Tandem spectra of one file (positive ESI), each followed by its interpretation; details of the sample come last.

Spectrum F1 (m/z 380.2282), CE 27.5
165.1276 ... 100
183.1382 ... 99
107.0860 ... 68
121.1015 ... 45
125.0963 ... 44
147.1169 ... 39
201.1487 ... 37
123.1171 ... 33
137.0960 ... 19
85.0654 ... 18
Likely formula C17H30O8 ([M+NH4]+, ion C17H34NO8+).
Peak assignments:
85.0654 C5H9O+
107.0860 C8H11+
121.1015 C9H13+
123.1171 C9H15+
125.0963 C8H13O+
137.0960 C9H13O+
147.1169 C11H15+
165.1276 C11H17O+
183.1382 C11H19O2+
201.1487 C11H21O3+

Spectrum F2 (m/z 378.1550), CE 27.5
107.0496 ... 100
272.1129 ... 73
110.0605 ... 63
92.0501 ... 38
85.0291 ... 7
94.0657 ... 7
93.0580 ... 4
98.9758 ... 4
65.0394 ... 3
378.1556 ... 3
Likely formula C19H23NO7 ([M+H]+, ion C19H24NO7+).
Peak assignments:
85.0291 C4H5O2+
92.0501 C6H6N+
94.0657 C6H8N+
107.0496 C7H7O+
110.0605 C6H8NO+
272.1129 C12H18NO6+
378.1556 precursor

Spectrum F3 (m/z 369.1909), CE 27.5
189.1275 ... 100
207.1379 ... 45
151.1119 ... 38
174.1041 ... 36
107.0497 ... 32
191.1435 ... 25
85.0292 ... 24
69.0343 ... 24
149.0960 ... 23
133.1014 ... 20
Composition C19H29O7+; not identified further.
Peak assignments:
69.0343 C4H5O+
85.0292 C4H5O2+
107.0497 C7H7O+
133.1014 C10H13+
149.0960 C10H13O+
151.1119 C10H15O+
174.1041 C12H14O+•
189.1275 C13H17O+
191.1435 C13H19O+
207.1379 C13H19O2+

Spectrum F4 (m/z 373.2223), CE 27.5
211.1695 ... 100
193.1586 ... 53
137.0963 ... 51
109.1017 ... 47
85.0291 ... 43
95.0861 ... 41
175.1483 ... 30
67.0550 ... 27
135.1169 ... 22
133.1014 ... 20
Likely formula C19H32O7 ([M+H]+, ion C19H33O7+). Class: Fatty Acyls.
Peak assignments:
67.0550 C5H7+
85.0291 C4H5O2+
95.0861 C7H11+
109.1017 C8H13+
133.1014 C10H13+
135.1169 C10H15+
137.0963 C9H13O+
175.1483 C13H19+
193.1586 C13H21O+
211.1695 C13H23O2+

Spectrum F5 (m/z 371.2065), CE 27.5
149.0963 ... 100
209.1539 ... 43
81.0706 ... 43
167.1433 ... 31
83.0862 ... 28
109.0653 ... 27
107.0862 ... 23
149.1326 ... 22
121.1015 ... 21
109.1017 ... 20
Composition C19H31O7+; not identified further.
Peak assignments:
81.0706 C6H9+
83.0862 C6H11+
107.0862 C8H11+
109.0653 C7H9O+
109.1017 C8H13+
121.1015 C9H13+
149.0963 C10H13O+
149.1326 C11H17+
167.1433 C11H19O+
209.1539 C13H21O2+

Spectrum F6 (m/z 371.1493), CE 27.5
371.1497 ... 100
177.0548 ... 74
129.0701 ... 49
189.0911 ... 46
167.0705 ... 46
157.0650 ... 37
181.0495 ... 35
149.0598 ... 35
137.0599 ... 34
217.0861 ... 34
Composition C21H23O6+; not identified further.
Peak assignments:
129.0701 C10H9+
137.0599 C8H9O2+
149.0598 C9H9O2+
157.0650 C11H9O+
167.0705 C9H11O3+
177.0548 C10H9O3+
181.0495 C9H9O4+
189.0911 C12H13O2+
217.0861 C13H13O3+
371.1497 precursor

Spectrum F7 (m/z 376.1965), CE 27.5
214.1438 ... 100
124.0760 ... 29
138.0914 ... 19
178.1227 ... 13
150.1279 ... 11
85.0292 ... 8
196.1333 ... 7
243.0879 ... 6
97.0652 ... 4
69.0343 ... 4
Likely formula C17H29NO8 ([M+H]+, ion C17H30NO8+).
Peak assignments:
69.0343 C4H5O+
85.0292 C4H5O2+
97.0652 C6H9O+
124.0760 C7H10NO+
138.0914 C8H12NO+
150.1279 C10H16N+
178.1227 C11H16NO+
196.1333 C11H18NO2+
214.1438 C11H20NO3+
243.0879 C11H15O6+

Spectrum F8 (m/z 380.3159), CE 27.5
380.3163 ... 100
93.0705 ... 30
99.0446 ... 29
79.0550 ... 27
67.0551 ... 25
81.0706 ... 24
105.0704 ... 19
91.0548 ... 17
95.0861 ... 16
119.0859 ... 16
Composition C23H42NO3+; not identified further.
Peak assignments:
67.0551 C5H7+
79.0550 C6H7+
81.0706 C6H9+
91.0548 C7H7+
93.0705 C7H9+
95.0861 C7H11+
99.0446 C5H7O2+
105.0704 C8H9+
119.0859 C9H11+
380.3163 precursor

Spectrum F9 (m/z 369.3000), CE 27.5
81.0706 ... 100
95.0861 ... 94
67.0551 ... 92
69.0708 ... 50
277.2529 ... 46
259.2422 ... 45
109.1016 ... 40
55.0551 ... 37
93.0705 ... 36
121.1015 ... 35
Composition C22H41O4+; not identified further.
Peak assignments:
55.0551 C4H7+
67.0551 C5H7+
69.0708 C5H9+
81.0706 C6H9+
93.0705 C7H9+
95.0861 C7H11+
109.1016 C8H13+
121.1015 C9H13+
259.2422 C19H31+
277.2529 C19H33O+ loss of C3H8O3

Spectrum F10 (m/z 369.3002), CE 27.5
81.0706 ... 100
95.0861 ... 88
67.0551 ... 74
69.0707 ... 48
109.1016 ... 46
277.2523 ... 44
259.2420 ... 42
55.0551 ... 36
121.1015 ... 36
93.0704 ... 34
Composition C22H41O4+; not identified further.
Peak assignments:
55.0551 C4H7+
67.0551 C5H7+
69.0707 C5H9+
81.0706 C6H9+
93.0704 C7H9+
95.0861 C7H11+
109.1016 C8H13+
121.1015 C9H13+
259.2420 C19H31+

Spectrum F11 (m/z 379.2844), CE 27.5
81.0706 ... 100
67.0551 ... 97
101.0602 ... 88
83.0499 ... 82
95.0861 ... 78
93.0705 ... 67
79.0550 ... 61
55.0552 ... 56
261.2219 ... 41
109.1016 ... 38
Composition C23H39O4+; not identified further. Class: Fatty Acyls.
Peak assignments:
55.0552 C4H7+
67.0551 C5H7+
79.0550 C6H7+
81.0706 C6H9+
83.0499 C5H7O+
93.0705 C7H9+
95.0861 C7H11+
101.0602 C5H9O2+
109.1016 C8H13+
261.2219 C18H29O+

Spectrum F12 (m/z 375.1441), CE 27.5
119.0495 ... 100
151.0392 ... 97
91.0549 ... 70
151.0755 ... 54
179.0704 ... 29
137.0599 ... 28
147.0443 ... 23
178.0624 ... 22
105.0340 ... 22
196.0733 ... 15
Likely formula C20H22O7 ([M+H]+, ion C20H23O7+).
Peak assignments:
91.0549 C7H7+
105.0340 C7H5O+
119.0495 C8H7O+
137.0599 C8H9O2+
147.0443 C9H7O2+
151.0392 C8H7O3+
151.0755 C9H11O2+
178.0624 C10H10O3+•
179.0704 C10H11O3+
196.0733 C10H12O4+•

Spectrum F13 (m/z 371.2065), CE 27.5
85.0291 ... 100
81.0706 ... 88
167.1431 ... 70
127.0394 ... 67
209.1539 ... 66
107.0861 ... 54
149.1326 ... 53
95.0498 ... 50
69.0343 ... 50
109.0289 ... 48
Composition C19H31O7+; not identified further.
Peak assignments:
69.0343 C4H5O+
81.0706 C6H9+
85.0291 C4H5O2+
95.0498 C6H7O+
107.0861 C8H11+
109.0289 C6H5O2+
127.0394 C6H7O3+
149.1326 C11H17+
167.1431 C11H19O+
209.1539 C13H21O2+

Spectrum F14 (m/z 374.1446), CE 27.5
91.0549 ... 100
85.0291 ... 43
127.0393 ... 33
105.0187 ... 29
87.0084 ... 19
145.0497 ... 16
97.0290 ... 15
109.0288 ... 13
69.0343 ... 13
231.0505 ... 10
Composition C16H24NO9+; not identified further. Class: Organooxygen compounds.
Peak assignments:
69.0343 C4H5O+
85.0291 C4H5O2+
87.0084 C3H3O3+
91.0549 C7H7+
97.0290 C5H5O2+
105.0187 C3H5O4+
109.0288 C6H5O2+
127.0393 C6H7O3+
145.0497 C6H9O4+
231.0505 C9H11O7+

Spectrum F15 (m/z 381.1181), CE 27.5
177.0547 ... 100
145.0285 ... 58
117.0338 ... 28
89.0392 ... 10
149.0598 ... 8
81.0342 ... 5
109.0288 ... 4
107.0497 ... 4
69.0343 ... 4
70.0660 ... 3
Composition C18H21O9+; not identified further. Class: Cinnamic acids and derivatives.
Peak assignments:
81.0342 C5H5O+
89.0392 C7H5+
109.0288 C6H5O2+
117.0338 C8H5O+
145.0285 C9H5O2+
149.0598 C9H9O2+
177.0547 C10H9O3+

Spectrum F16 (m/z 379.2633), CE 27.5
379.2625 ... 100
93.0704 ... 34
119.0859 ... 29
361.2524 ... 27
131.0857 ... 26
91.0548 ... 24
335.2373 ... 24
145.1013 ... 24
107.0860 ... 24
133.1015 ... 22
Composition C26H35O2+; not identified further.
Peak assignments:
91.0548 C7H7+
93.0704 C7H9+
107.0860 C8H11+
119.0859 C9H11+
131.0857 C10H11+
133.1015 C10H13+
145.1013 C11H13+
335.2373 C24H31O+ loss of C2H4O
379.2625 precursor

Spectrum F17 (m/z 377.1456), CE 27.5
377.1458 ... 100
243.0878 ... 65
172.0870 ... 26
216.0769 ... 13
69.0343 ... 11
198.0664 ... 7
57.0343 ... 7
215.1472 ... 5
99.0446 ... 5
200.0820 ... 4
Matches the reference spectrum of Riboflavin. Formula C17H20N4O6, ion [M+H]+, structure Cc1cc2nc3c(=O)[nH]c(=O)nc-3n(CC(O)C(O)C(O)CO)c2cc1C. (Organoheterocyclic compounds > Pteridines and derivatives).
Peak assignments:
57.0343 C3H5O+
69.0343 C4H5O+
99.0446 C5H7O2+
172.0870 C10H10N3+
198.0664 C11H8N3O+
200.0820 C11H10N3O+
216.0769 C11H10N3O2+
377.1458 precursor

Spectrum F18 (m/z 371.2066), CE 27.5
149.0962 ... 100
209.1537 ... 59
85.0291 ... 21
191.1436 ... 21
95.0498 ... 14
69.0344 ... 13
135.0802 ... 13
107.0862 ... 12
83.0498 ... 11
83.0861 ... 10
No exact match. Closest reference: icariside B5, CC1=CC(=O)CC(C)(C)C1(O)CCC(C)OC1OC(CO)C(O)C(O)C1O ([M+H]+ 389.2170), shifted by -18.0106 (-H2O). That gives C19H31O7+. The link is tentative.
Peak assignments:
69.0344 C4H5O+
83.0498 C5H7O+
83.0861 C6H11+
85.0291 C4H5O2+
95.0498 C6H7O+
107.0862 C8H11+
135.0802 C9H11O+
149.0962 C10H13O+
191.1436 C13H19O+
209.1537 C13H21O2+

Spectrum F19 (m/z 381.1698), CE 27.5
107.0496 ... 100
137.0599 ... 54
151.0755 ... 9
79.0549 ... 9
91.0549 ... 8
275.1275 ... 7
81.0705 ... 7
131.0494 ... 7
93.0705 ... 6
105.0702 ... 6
Tentative composition C23H25O5+.
Peak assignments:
79.0549 C6H7+
81.0705 C6H9+
91.0549 C7H7+
93.0705 C7H9+
105.0702 C8H9+
107.0496 C7H7O+
131.0494 C9H7O+
137.0599 C8H9O2+
151.0755 C9H11O2+

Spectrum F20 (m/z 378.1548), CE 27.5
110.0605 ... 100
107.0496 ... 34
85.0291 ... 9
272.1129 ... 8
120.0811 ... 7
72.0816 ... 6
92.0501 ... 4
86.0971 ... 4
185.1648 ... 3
Likely formula C19H23NO7 ([M+H]+, ion C19H24NO7+).
Peak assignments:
72.0816 C4H10N+
85.0291 C4H5O2+
92.0501 C6H6N+
107.0496 C7H7O+
110.0605 C6H8NO+
120.0811 C8H10N+
272.1129 C12H18NO6+

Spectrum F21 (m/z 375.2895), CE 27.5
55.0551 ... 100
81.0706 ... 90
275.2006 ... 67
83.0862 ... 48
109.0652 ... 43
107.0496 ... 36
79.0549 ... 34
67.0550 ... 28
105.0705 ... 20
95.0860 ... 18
Composition C24H39O3+; not identified further.
Peak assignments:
55.0551 C4H7+
67.0550 C5H7+
79.0549 C6H7+
81.0706 C6H9+
83.0862 C6H11+
95.0860 C7H11+
105.0705 C8H9+
107.0496 C7H7O+
109.0652 C7H9O+
275.2006 C18H27O2+

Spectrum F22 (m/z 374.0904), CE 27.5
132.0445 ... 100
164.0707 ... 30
Likely formula C18H16ClN3O4 ([M+H]+, ion C18H17ClN3O4+).
Peak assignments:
132.0445 C8H6NO+
164.0707 C9H10NO2+
Ranked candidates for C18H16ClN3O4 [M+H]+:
0.16 COC(=O)Nc1ccccc1COc1ccn(-c2ccc(Cl)cc2O)n1
0.04 COC(=O)Nc1ccccc1COc1nn(-c2ccc(Cl)cc2)cc1O
0.04 COC(=O)Nc1ccccc1COc1ccn(-c2ccc(O)c(Cl)c2)n1
0.76 something else

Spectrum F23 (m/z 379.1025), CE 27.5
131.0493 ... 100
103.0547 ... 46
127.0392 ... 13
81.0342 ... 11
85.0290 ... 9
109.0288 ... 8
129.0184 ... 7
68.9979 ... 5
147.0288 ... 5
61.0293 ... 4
Likely formula C18H18O9 ([M+H]+, ion C18H19O9+).
Peak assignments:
68.9979 C3HO2+
81.0342 C5H5O+
85.0290 C4H5O2+
103.0547 C8H7+
109.0288 C6H5O2+
127.0392 C6H7O3+
129.0184 C5H5O4+
131.0493 C9H7O+
147.0288 C5H7O5+

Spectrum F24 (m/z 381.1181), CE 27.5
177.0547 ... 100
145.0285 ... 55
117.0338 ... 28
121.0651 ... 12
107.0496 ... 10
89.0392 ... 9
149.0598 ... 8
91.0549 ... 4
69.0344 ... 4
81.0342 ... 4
Composition C18H21O9+; not identified further. Class: Cinnamic acids and derivatives.
Peak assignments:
69.0344 C4H5O+
89.0392 C7H5+
91.0549 C7H7+
107.0496 C7H7O+
117.0338 C8H5O+
121.0651 C8H9O+
145.0285 C9H5O2+
149.0598 C9H9O2+
177.0547 C10H9O3+

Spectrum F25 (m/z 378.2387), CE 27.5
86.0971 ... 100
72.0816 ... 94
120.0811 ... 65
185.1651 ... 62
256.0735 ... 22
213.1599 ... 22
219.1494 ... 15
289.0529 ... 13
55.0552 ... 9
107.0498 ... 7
Likely formula C20H31N3O4 ([M+H]+, ion C20H32N3O4+). Class: Polypeptides.
Peak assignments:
55.0552 C4H7+
72.0816 C4H10N+
86.0971 C5H12N+
107.0498 C7H7O+
120.0811 C8H10N+
185.1651 C10H21N2O+
213.1599 C11H21N2O2+
219.1494 C13H19N2O+
Ranked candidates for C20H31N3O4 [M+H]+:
0.44 Ile-Val-Phe, CCC(C)C(N)C(=O)NC(C(=O)NC(Cc1ccccc1)C(=O)O)C(C)C
0.04 Leu-Val-Phe, CC(C)CC(N)C(=O)NC(C(=O)NC(Cc1ccccc1)C(=O)O)C(C)C
0.03 Val-Ile-Phe, CCC(C)C(NC(=O)C(N)C(C)C)C(=O)NC(Cc1ccccc1)C(=O)O
0.49 something else

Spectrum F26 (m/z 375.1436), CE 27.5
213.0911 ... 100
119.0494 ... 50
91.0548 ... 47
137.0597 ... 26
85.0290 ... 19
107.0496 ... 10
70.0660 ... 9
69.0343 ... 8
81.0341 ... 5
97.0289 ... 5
Composition C20H23O7+; not identified further.
Peak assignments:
69.0343 C4H5O+
81.0341 C5H5O+
85.0290 C4H5O2+
91.0548 C7H7+
97.0289 C5H5O2+
107.0496 C7H7O+
119.0494 C8H7O+
137.0597 C8H9O2+
213.0911 C14H13O2+

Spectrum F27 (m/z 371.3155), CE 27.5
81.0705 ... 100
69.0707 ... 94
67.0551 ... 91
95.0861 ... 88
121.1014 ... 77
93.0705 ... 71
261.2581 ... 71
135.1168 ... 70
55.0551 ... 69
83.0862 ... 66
Likely formula C22H42O4 ([M+H]+, ion C22H43O4+).
Peak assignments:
55.0551 C4H7+
67.0551 C5H7+
69.0707 C5H9+
81.0705 C6H9+
83.0862 C6H11+
93.0705 C7H9+
95.0861 C7H11+
121.1014 C9H13+
135.1168 C10H15+
261.2581 C19H33+

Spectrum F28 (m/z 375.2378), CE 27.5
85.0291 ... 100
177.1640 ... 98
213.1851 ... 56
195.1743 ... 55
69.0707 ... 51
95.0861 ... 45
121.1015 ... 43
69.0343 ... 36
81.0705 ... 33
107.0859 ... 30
Composition C19H35O7+; not identified further.
Peak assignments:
69.0343 C4H5O+
69.0707 C5H9+
81.0705 C6H9+
85.0291 C4H5O2+
95.0861 C7H11+
107.0859 C8H11+
121.1015 C9H13+
177.1640 C13H21+
195.1743 C13H23O+
213.1851 C13H25O2+

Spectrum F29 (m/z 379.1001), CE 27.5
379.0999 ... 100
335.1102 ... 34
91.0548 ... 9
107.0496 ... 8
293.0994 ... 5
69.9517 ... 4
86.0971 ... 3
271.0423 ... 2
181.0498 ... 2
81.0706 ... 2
Likely formula C16H20O9 ([M+Na]+, ion C16H20NaO9+).
Peak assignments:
81.0706 C6H9+
91.0548 C7H7+
107.0496 C7H7O+
181.0498 C9H9O4+
335.1102 C15H20NaO7+ loss of CO2
379.0999 precursor
Ranked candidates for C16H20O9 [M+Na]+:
0.53 O=C(O)CC(=O)OCC1OC(OCc2ccccc2)C(O)C(O)C1O
0.47 something else

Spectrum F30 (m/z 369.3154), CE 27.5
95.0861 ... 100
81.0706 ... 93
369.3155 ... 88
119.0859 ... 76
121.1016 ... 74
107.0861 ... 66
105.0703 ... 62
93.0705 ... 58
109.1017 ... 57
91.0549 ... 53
Composition C26H41O+; not identified further.
Peak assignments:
81.0706 C6H9+
91.0549 C7H7+
93.0705 C7H9+
95.0861 C7H11+
105.0703 C8H9+
107.0861 C8H11+
109.1017 C8H13+
119.0859 C9H11+
121.1016 C9H13+
369.3155 precursor

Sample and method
Study organism: Bletilla striata
MS platform: Q Exactive
Study: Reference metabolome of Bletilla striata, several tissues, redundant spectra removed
